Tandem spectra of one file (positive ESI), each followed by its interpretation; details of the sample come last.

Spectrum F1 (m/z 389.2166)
85.0288, 512 (C4H5O2+) / 93.0703, 248 (C7H9+) / 95.0494, 892 (C6H7O+) / 105.0702, 366 (C8H9+) / 107.0857, 248 (C8H11+) / 109.0650, 390 (C7H9O+) / 121.1011, 417 (C9H13+) / 123.0805, 237 (C8H11O+) / 133.1011, 539 (C10H13+) / 147.1165, 535 (C11H15+) / 153.0907, 269 (C9H13O2+) / 191.1428, 251 (C13H19O+) / 209.1534, 542 (C13H21O2+) / 227.1637, 999 (C13H23O3+)
Annotation?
Likely formula C19H32O8 ([M+H]+, ion C19H33O8+). Confidence 0.92. Collision energy 27.5.

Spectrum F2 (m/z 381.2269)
69.0342, 500 (C4H5O+) / 81.0704, 856 (C6H9+) / 85.0290, 509 (C4H5O2+) / 91.0547, 520 (C7H7+) / 93.0703, 853 (C7H9+) / 95.0859, 849 (C7H11+) / 105.0702, 999 (C8H9+) / 107.0857, 684 (C8H11+) / 109.1014, 534 (C8H13+) / 119.0856, 676 (C9H11+) / 121.1013, 606 (C9H13+) / 133.1010, 513 (C10H13+) / 145.1009, 694 (C11H13+) / 201.1636, 543 (C15H21+)
Which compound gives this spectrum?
The ion is C21H33O6+. Confidence 0.96. Collision energy 27.5.

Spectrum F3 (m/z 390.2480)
69.0705, 127 (C5H9+) / 81.0703, 57 (C6H9+) / 85.0289, 116 (C4H5O2+) / 95.0858, 98 (C7H11+) / 99.0442, 74 (C5H7O2+) / 105.0337, 326 (C7H5O+) / 105.0700, 154 (C8H9+) / 109.1014, 91 (C8H13+) / 119.0855, 519 (C9H11+) / 133.1010, 547 (C10H13+) / 147.1166, 98 (C11H15+) / 175.1478, 999 (C13H19+) / 193.1582, 76 (C13H21O+) / 267.0858, 53
Identity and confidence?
Likely formula C19H32O7 ([M+NH4]+, ion C19H36NO7+). Confidence 0.95. Collision energy 27.5.

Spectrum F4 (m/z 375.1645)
69.0342, 133 (C4H5O+) / 85.0289, 380 (C4H5O2+) / 93.0702, 83 (C7H9+) / 97.0286, 87 (C5H5O2+) / 105.0701, 105 (C8H9+) / 107.0858, 412 (C8H11+) / 119.0856, 164 (C9H11+) / 121.1012, 197 (C9H13+) / 131.0855, 100 (C10H11+) / 147.0805, 82 (C10H11O+) / 149.0959, 255 (C10H13O+) / 177.0907, 212 (C11H13O2+) / 195.1013, 81 (C11H15O3+) / 213.1119, 999 (C11H17O4+)
What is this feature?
Likely formula C17H26O9 ([M+H]+, ion C17H27O9+). Confidence 0.96. Collision energy 27.5.

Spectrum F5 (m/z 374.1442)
69.0341, 141 (C4H5O+) / 78.0344, 160 (C5H4N+) / 81.0340, 237 (C5H5O+) / 85.0289, 228 (C4H5O2+) / 106.0290, 699 (C6H4NO+) / 109.0285, 123 (C6H5O2+) / 117.0336, 162 (C8H5O+) / 124.0393, 999 (C6H6NO2+) / 145.0283, 617 (C9H5O2+) / 149.0597, 114 (C9H9O2+) / 177.0544, 964 (C10H9O3+) / 195.0650, 312 (C10H11O4+) / 250.0704, 142 / 268.0811, 336 (C12H14NO6+)
Which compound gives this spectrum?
The ion is C16H24NO9+. Confidence 0.99. Collision energy 27.5.

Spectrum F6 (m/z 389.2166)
81.0703, 331 (C6H9+) / 85.0289, 452 (C4H5O2+) / 95.0494, 528 (C6H7O+) / 97.0650, 496 (C6H9O+) / 105.0700, 430 (C8H9+) / 107.0857, 360 (C8H11+) / 109.0650, 999 (C7H9O+) / 121.1011, 431 (C9H13+) / 133.1010, 971 (C10H13+) / 147.1166, 574 (C11H15+) / 173.1323, 366 (C13H17+) / 191.1427, 392 (C13H19O+) / 209.1533, 720 (C13H21O2+) / 227.1637, 803 (C13H23O3+)
What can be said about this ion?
Likely formula C19H32O8 ([M+H]+, ion C19H33O8+). Confidence 0.94. Collision energy 27.5.

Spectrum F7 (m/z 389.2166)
81.0704, 383 (C6H9+) / 85.0289, 500 (C4H5O2+) / 95.0494, 341 (C6H7O+) / 97.0651, 490 (C6H9O+) / 105.0701, 400 (C8H9+) / 107.0857, 425 (C8H11+) / 109.0650, 999 (C7H9O+) / 121.1011, 387 (C9H13+) / 133.1010, 958 (C10H13+) / 147.1166, 470 (C11H15+) / 173.1321, 443 (C13H17+) / 191.1427, 440 (C13H19O+) / 209.1532, 721 (C13H21O2+) / 227.1637, 564 (C13H23O3+)
Which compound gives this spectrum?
Likely formula C19H32O8 ([M+H]+, ion C19H33O8+). Confidence 0.94. Collision energy 27.5.

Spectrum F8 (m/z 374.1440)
69.0342, 276 (C4H5O+) / 81.0340, 357 (C5H5O+) / 85.0290, 571 (C4H5O2+) / 87.0082, 243 (C3H3O3+) / 97.0287, 298 (C5H5O2+) / 99.0444, 130 (C5H7O2+) / 105.0188, 129 (C3H5O4+) / 105.0338, 999 (C7H5O+) / 109.0287, 263 (C6H5O2+) / 123.0440, 111 (C7H7O2+) / 127.0389, 384 (C6H7O3+) / 145.0494, 155 (C6H9O4+) / 159.0287, 120 (C6H7O5+) / 249.0760, 201 (C13H13O5+)
Which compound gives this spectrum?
Likely formula C16H20O9 ([M+NH4]+, ion C16H24NO9+). Confidence 0.86. Collision energy 27.5.

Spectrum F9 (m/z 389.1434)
55.0186, 49 (C3H3O+) / 65.0393, 40 (C5H5+) / 73.0290, 337 (C3H5O2+) / 85.0288, 154 (C4H5O2+) / 95.0495, 108 (C6H7O+) / 123.0441, 85 (C7H7O2+) / 133.1012, 75 (C10H13+) / 140.0465, 541 (C7H8O3+•) / 155.0699, 461 (C8H11O3+) / 171.0649, 68 (C8H11O4+) / 181.0491, 999 (C9H9O4+) / 209.0804, 151 (C11H13O4+) / 209.1536, 42 (C13H21O2+) / 227.0909, 663 (C11H15O5+)
Identity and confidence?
Likely formula C17H24O10 ([M+H]+, ion C17H25O10+). Confidence 1.00. Collision energy 27.5.
Ranked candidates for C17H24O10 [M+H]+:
  COc1cc(C(=O)CCOC2OC(CO)C(O)C(O)C2O)cc(OC)c1O, p=43%
  none of these, p=57%

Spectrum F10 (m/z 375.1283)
85.0289, 203 (C4H5O2+) / 107.0494, 338 (C7H7O+) / 110.0365, 214 (C6H6O2+•) / 125.0597, 686 (C7H9O2+) / 135.0440, 349 (C8H7O2+) / 137.0596, 472 (C8H9O2+) / 149.0594, 300 (C9H9O2+) / 151.0389, 999 (C8H7O3+) / 165.0546, 415 (C9H9O3+) / 167.0701, 197 (C9H11O3+) / 177.0544, 267 (C10H9O3+) / 195.0647, 201 (C10H11O4+) / 213.0754, 643 (C10H13O5+) / 375.1227, 254
Which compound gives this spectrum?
Likely formula C16H22O10 ([M+H]+, ion C16H23O10+). Confidence 0.98. Collision energy 27.5.

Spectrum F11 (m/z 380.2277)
71.0498, 999 (C4H7O+) / 79.0548, 454 (C6H7+) / 81.0704, 381 (C6H9+) / 85.0289, 245 (C4H5O2+) / 93.0703, 383 (C7H9+) / 95.0860, 248 (C7H11+) / 105.0702, 412 (C8H9+) / 107.0857, 277 (C8H11+) / 113.0711, 368 / 119.0856, 308 (C9H11+) / 121.1011, 210 (C9H13+) / 147.1168, 398 (C11H15+) / 165.1273, 947 (C11H17O+) / 183.1379, 376 (C11H19O2+)
Which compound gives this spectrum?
Likely formula C17H30O8 ([M+NH4]+, ion C17H34NO8+). Confidence 0.97. Collision energy 27.5.

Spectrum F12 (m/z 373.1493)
69.0342, 96 (C4H5O+) / 79.0548, 95 (C6H7+) / 81.0340, 94 (C5H5O+) / 85.0289, 152 (C4H5O2+) / 95.0495, 73 (C6H7O+) / 97.0287, 43 (C5H5O2+) / 105.0337, 999 (C7H5O+) / 109.0287, 43 (C6H5O2+) / 109.1014, 81 (C8H13+) / 123.0441, 139 (C7H7O2+) / 127.0390, 44 (C6H7O3+) / 135.1167, 54 (C10H15+) / 249.0752, 54 / 267.0859, 121 (C13H15O6+)
Best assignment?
Likely formula C17H24O9 ([M+H]+, ion C17H25O9+). Confidence 0.98. Collision energy 27.5.

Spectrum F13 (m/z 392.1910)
57.0707, 67 (C4H9+) / 105.0337, 155 (C7H5O+) / 105.0701, 86 (C8H9+) / 107.0494, 477 (C7H7O+) / 107.0859, 79 (C8H11+) / 121.1013, 90 (C9H13+) / 126.0549, 115 / 135.0803, 175 (C9H11O+) / 149.0232, 511 (C8H5O3+) / 150.0266, 114 / 163.0752, 225 (C10H11O2+) / 167.0701, 233 (C9H11O3+) / 195.1014, 999 (C11H15O3+) / 213.1119, 151 (C11H17O4+)
Best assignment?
Likely formula C17H26O9 ([M+NH4]+, ion C17H30NO9+). Confidence 0.99. Collision energy 27.5.

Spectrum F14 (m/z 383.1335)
53.0394, 55 (C4H5+) / 69.0342, 69 (C4H5O+) / 81.0340, 183 (C5H5O+) / 83.0497, 66 (C5H7O+) / 85.0288, 55 (C4H5O2+) / 95.0495, 84 (C6H7O+) / 97.0287, 95 (C5H5O2+) / 99.0443, 58 (C5H7O2+) / 105.0337, 999 (C7H5O+) / 109.0287, 64 (C6H5O2+) / 123.0441, 55 (C7H7O2+) / 127.0391, 41 (C6H7O3+) / 249.0753, 97 (C13H13O5+)
What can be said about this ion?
The ion is C18H23O9+. Confidence 0.94. Collision energy 27.5.

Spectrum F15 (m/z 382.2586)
67.0549, 156 (C5H7+) / 79.0547, 312 (C6H7+) / 81.0704, 565 (C6H9+) / 85.0289, 155 (C4H5O2+) / 91.0546, 420 (C7H7+) / 93.0703, 790 (C7H9+) / 95.0859, 260 (C7H11+) / 105.0701, 999 (C8H9+) / 107.0858, 316 (C8H11+) / 119.0856, 657 (C9H11+) / 121.1012, 703 (C9H13+) / 131.0856, 170 (C10H11+) / 145.1012, 212 (C11H13+) / 147.1165, 175 (C11H15+)
What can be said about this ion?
Likely formula C21H32O5 ([M+NH4]+, ion C21H36NO5+). Confidence 0.94. Collision energy 27.5.

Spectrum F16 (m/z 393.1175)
67.0186, 62 (C4H3O+) / 69.0705, 77 (C5H9+) / 86.0969, 40 / 91.0546, 96 (C7H7+) / 119.0492, 315 (C8H7O+) / 127.0389, 117 (C6H7O3+) / 147.0439, 999 (C9H7O2+) / 273.0753, 40 (C15H13O5+)
Which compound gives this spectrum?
Best ion formula, uncertain: C19H21O9+. Confidence 0.83. Collision energy 27.5.

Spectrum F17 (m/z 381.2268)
69.0341, 637 (C4H5O+) / 81.0703, 788 (C6H9+) / 85.0288, 577 (C4H5O2+) / 93.0702, 711 (C7H9+) / 95.0858, 541 (C7H11+) / 105.0701, 999 (C8H9+) / 107.0857, 736 (C8H11+) / 119.0855, 737 (C9H11+) / 121.1012, 482 (C9H13+) / 131.0854, 380 (C10H11+) / 145.1009, 806 (C11H13+) / 159.1165, 659 (C12H15+) / 161.1322, 520 (C12H17+) / 201.1633, 539 (C15H21+)
Annotation?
The ion is C21H33O6+. Confidence 0.93. Collision energy 27.5.

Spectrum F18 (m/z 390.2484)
55.0551, 77 (C4H7+) / 69.0706, 94 (C5H9+) / 81.0704, 77 (C6H9+) / 91.0546, 98 (C7H7+) / 93.0703, 50 (C7H9+) / 95.0859, 96 (C7H11+) / 105.0702, 204 (C8H9+) / 107.0858, 165 (C8H11+) / 117.0700, 49 (C9H9+) / 119.0856, 999 (C9H11+) / 133.1011, 185 (C10H13+) / 175.1479, 460 (C13H19+)
What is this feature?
Likely formula C19H32O7 ([M+NH4]+, ion C19H36NO7+). Confidence 0.98. Collision energy 27.5.

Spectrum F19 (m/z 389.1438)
55.0186, 48 (C3H3O+) / 69.0341, 46 (C4H5O+) / 73.0290, 320 (C3H5O2+) / 83.0496, 61 (C5H7O+) / 85.0288, 134 (C4H5O2+) / 95.0494, 72 (C6H7O+) / 123.0440, 88 (C7H7O2+) / 140.0465, 527 (C7H8O3+•) / 155.0699, 475 (C8H11O3+) / 171.0649, 68 (C8H11O4+) / 181.0491, 999 (C9H9O4+) / 209.0805, 180 (C11H13O4+) / 209.1539, 49 (C13H21O2+) / 227.0909, 616 (C11H15O5+)
Best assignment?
Likely formula C17H24O10 ([M+H]+, ion C17H25O10+). Confidence 0.99. Collision energy 27.5.
Ranked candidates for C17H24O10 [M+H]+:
  COc1cc(C(=O)CCOC2OC(CO)C(O)C(O)C2O)cc(OC)c1O, p=43%
  none of these, p=57%

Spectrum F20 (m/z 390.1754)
69.0341, 72 (C4H5O+) / 79.0547, 65 (C6H7+) / 85.0289, 185 (C4H5O2+) / 91.0547, 61 (C7H7+) / 95.0495, 110 (C6H7O+) / 103.0546, 86 (C8H7+) / 105.0702, 827 (C8H9+) / 115.0545, 160 (C9H7+) / 133.0647, 732 (C9H9O+) / 137.0595, 428 (C8H9O2+) / 143.0601, 60 / 161.0595, 999 (C10H9O2+) / 193.0858, 487 (C11H13O3+) / 211.0962, 299 (C11H15O4+)
Identity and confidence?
C17H24O9, [M+NH4]+: Syringin or an isomer (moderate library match). c1c(C=CCO)cc(OC)c(OC2OC(CO)C(O)C(O)C2O)c1OC. Collision energy 27.5.

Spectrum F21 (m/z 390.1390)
69.0342, 113 (C4H5O+) / 78.0343, 130 (C5H4N+) / 81.0340, 195 (C5H5O+) / 85.0288, 87 (C4H5O2+) / 97.0287, 48 (C5H5O2+) / 106.0290, 651 (C6H4NO+) / 109.0286, 93 (C6H5O2+) / 124.0393, 999 (C6H6NO2+) / 127.0390, 54 (C6H7O3+) / 250.0704, 128 / 268.0810, 351 (C12H14NO6+) / 390.1387, 78 (C16H24NO10+ precursor)
What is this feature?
The ion is C16H24NO10+. Confidence 0.99. Collision energy 27.5.

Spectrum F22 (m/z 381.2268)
69.0341, 289 (C4H5O+) / 81.0704, 322 (C6H9+) / 85.0289, 636 (C4H5O2+) / 95.0857, 305 (C7H11+) / 105.0701, 827 (C8H9+) / 119.0856, 472 (C9H11+) / 131.0854, 338 (C10H11+) / 133.1010, 324 (C10H13+) / 145.1010, 747 (C11H13+) / 159.1166, 722 (C12H15+) / 161.1323, 346 (C12H17+) / 173.1322, 633 (C13H17+) / 201.1635, 999 (C15H21+) / 219.1740, 330 (C15H23O+)
Which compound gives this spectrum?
The ion is C21H33O6+. Confidence 1.00. Collision energy 27.5.

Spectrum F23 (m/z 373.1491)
69.0342, 95 (C4H5O+) / 79.0547, 101 (C6H7+) / 81.0340, 88 (C5H5O+) / 85.0289, 162 (C4H5O2+) / 95.0494, 69 (C6H7O+) / 100.1124, 62 / 105.0337, 999 (C7H5O+) / 109.0285, 49 (C6H5O2+) / 123.0441, 156 (C7H7O2+) / 127.0390, 45 (C6H7O3+) / 182.1538, 83 / 210.1485, 79 / 249.0757, 61 / 267.0857, 129 (C13H15O6+)
Annotation?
Likely formula C17H24O9 ([M+H]+, ion C17H25O9+). Confidence 0.97. Collision energy 27.5.

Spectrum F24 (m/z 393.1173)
67.0185, 64 (C4H3O+) / 91.0546, 93 (C7H7+) / 119.0492, 294 (C8H7O+) / 127.0388, 116 (C6H7O3+) / 147.0439, 999 (C9H7O2+) / 149.0231, 77 (C8H5O3+)
What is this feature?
Best ion formula, uncertain: C19H21O9+. Confidence 0.83. Collision energy 27.5.

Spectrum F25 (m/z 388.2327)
69.0706, 96 (C5H9+) / 81.0704, 218 (C6H9+) / 93.0702, 91 (C7H9+) / 95.0859, 83 (C7H11+) / 105.0703, 76 (C8H9+) / 107.0858, 170 (C8H11+) / 121.1013, 168 (C9H13+) / 123.0804, 98 (C8H11O+) / 123.1169, 887 (C9H15+) / 133.1011, 314 (C10H13+) / 135.0804, 109 (C9H11O+) / 163.1479, 82 (C12H19+) / 173.1323, 139 (C13H17+) / 191.1429, 999 (C13H19O+)
Annotation?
Likely formula C19H30O7 ([M+NH4]+, ion C19H34NO7+). Confidence 0.99. Collision energy 27.5.

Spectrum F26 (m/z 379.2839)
55.0550, 605 (C4H7+) / 67.0549, 520 (C5H7+) / 69.0707, 489 (C5H9+) / 79.0546, 405 (C6H7+) / 81.0704, 863 (C6H9+) / 92.0912, 478 / 93.0701, 539 (C7H9+) / 95.0859, 607 (C7H11+) / 107.0856, 581 (C8H11+) / 111.0442, 938 (C6H7O2+) / 125.0596, 369 (C7H9O2+) / 305.2468, 999 (C20H33O2+) / 347.2571, 833 / 379.2820, 400 (C23H39O4+ precursor)
What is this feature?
The ion is C23H39O4+. Confidence 0.99. Collision energy 27.5.

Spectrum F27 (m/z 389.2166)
83.0132, 107 (C4H3O2+) / 85.0290, 166 (C4H5O2+) / 93.0703, 108 (C7H9+) / 99.0807, 241 (C6H11O+) / 107.0857, 230 (C8H11+) / 121.1012, 285 (C9H13+) / 125.0960, 129 (C8H13O+) / 133.1011, 267 (C10H13+) / 149.0959, 309 (C10H13O+) / 163.1478, 110 (C12H19+) / 173.1324, 120 (C13H17+) / 191.1427, 217 (C13H19O+) / 209.1533, 999 (C13H21O2+) / 227.1637, 108 (C13H23O3+)
Identity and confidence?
Likely formula C19H32O8 ([M+H]+, ion C19H33O8+). Confidence 0.96. Collision energy 27.5.

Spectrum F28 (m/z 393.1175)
67.0185, 49 (C4H3O+) / 91.0546, 80 (C7H7+) / 119.0492, 288 (C8H7O+) / 127.0389, 109 (C6H7O3+) / 147.0439, 999 (C9H7O2+) / 273.0750, 47 (C15H13O5+)
Identity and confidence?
Best ion formula, uncertain: C19H21O9+. Confidence 0.83. Collision energy 27.5.

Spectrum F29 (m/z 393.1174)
67.0185, 48 (C4H3O+) / 91.0546, 77 (C7H7+) / 119.0491, 258 (C8H7O+) / 127.0389, 109 (C6H7O3+) / 147.0438, 999 (C9H7O2+) / 273.0748, 54
Best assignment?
Best ion formula, uncertain: C19H21O9+. Confidence 0.83. Collision energy 27.5.

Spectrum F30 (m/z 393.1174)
67.0185, 53 (C4H3O+) / 91.0546, 85 (C7H7+) / 119.0492, 283 (C8H7O+) / 127.0389, 103 (C6H7O3+) / 147.0439, 999 (C9H7O2+) / 273.0749, 50
Which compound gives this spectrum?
Best ion formula, uncertain: C19H21O9+. Confidence 0.83. Collision energy 27.5.

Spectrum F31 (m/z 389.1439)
69.0341, 110 (C4H5O+) / 79.0548, 87 (C6H7+) / 81.0340, 83 (C5H5O+) / 85.0290, 150 (C4H5O2+) / 95.0496, 66 (C6H7O+) / 97.0287, 49 (C5H5O2+) / 105.0338, 999 (C7H5O+) / 123.0441, 131 (C7H7O2+) / 125.0959, 55 (C8H13O+) / 127.0388, 48 (C6H7O3+) / 149.0959, 65 (C10H13O+) / 209.1532, 72 (C13H21O2+) / 249.0757, 60 / 267.0857, 127 (C13H15O6+)
Which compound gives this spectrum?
Best ion formula, uncertain: C17H25O10+. Confidence 0.83. Collision energy 27.5.

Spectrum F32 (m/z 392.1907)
79.0547, 44 (C6H7+) / 85.0289, 111 (C4H5O2+) / 103.0547, 41 (C8H7+) / 105.0700, 55 (C8H9+) / 107.0494, 574 (C7H7O+) / 135.0802, 184 (C9H11O+) / 149.0232, 246 (C8H5O3+) / 150.0265, 40 / 154.0622, 81 / 163.0751, 286 (C10H11O2+) / 167.0700, 310 (C9H11O3+) / 180.0771, 53 / 195.1013, 999 (C11H15O3+) / 213.1119, 230 (C11H17O4+)
Identity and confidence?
Likely formula C17H26O9 ([M+NH4]+, ion C17H30NO9+). Confidence 0.98. Collision energy 27.5.
Ranked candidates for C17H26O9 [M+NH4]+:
  Dihydrosyringin, COc1cc(CCCO)cc(OC)c1OC1OC(CO)C(O)C(O)C1O, p=47%
  none of these, p=53%

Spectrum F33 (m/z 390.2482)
67.0549, 235 (C5H7+) / 69.0705, 218 (C5H9+) / 95.0858, 603 (C7H11+) / 107.0857, 253 (C8H11+) / 109.1014, 979 (C8H13+) / 119.0855, 524 (C9H11+) / 121.1012, 662 (C9H13+) / 133.1010, 372 (C10H13+) / 135.1166, 999 (C10H15+) / 137.0959, 854 (C9H13O+) / 139.1116, 212 (C9H15O+) / 149.1323, 268 (C11H17+) / 175.1478, 549 (C13H19+) / 193.1584, 611 (C13H21O+)
Identity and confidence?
Likely formula C19H32O7 ([M+NH4]+, ion C19H36NO7+). Confidence 0.98. Collision energy 27.5.

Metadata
Study organism: Prunus persica
Mass spectrometer: Q Exactive
Project: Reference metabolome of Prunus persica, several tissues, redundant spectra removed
